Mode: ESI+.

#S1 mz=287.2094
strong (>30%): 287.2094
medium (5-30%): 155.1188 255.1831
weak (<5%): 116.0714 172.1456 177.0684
Level 4: C13H26N4O3 | [M+H]+. Observed at 2.6 min.
Peaks: 116.0714 = C5H10NO2+; 155.1188 = C8H15N2O+; 172.1456 = C8H18N3O+; 255.1831 = C12H23N4O2+ loss of CH4O; 287.2094 = C13H27N4O3+ (precursor)

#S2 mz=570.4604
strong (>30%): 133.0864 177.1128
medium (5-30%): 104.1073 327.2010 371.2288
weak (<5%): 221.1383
Likely formula C29H60O9 ([M+NH4]+, ion C29H64NO9+). Class: Organooxygen compounds. (p = 0.92). Observed at 7.7 min.
Structure candidates for C29H60O9 [M+NH4]+, most likely first: CCCCCCCCCCCC(C)OCCOCCOCCOCCOCCOCCOCCOCCO: 0.27; CCCCCCCCCCCCCOCCOCCOCCOCCOCCOCCOCCOCCO: 0.18; none of these: 0.55
Peaks: 133.0864 = C6H13O3+; 177.1128 = C8H17O4+; 371.2288 = C16H35O9+

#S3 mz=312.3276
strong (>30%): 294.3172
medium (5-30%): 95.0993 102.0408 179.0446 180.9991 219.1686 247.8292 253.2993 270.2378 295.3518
Composition C20H42NO+; not identified further. (p = 0.91). Observed at 10.1 min.
Peaks: 294.3172 = C20H40N+ loss of H2O

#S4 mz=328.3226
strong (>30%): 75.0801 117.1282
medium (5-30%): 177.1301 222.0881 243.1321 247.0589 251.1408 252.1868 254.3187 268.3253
Composition C20H42NO2+; not identified further. (p = 0.98). Observed at 11.7 min.
Peaks: 75.0801 = C4H11O+; 117.1282 = C7H17O+

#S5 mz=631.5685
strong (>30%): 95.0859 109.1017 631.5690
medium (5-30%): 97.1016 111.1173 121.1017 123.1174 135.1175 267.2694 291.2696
Composition C41H75O4+; not identified further. Class: Glycerolipids. (p = 0.99). Observed at 19.2 min.
Peaks: 95.0859 = C7H11+; 97.1016 = C7H13+; 109.1017 = C8H13+; 111.1173 = C8H15+; 121.1017 = C9H13+; 123.1174 = C9H15+; 135.1175 = C10H15+; 267.2694 = C18H35O+; 291.2696 = C20H35O+; 631.5690 = C41H75O4+ (precursor)

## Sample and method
Organism or sample type: Homo sapiens
Instrument: LTQ Orbitrap Velos
Study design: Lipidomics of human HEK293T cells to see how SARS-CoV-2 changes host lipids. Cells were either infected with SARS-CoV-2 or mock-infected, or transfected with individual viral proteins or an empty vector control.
Sample metadata: strain: HEK293T; treatment: viral protein NSP5 plasmid; material: cells; time: 48 h
Project: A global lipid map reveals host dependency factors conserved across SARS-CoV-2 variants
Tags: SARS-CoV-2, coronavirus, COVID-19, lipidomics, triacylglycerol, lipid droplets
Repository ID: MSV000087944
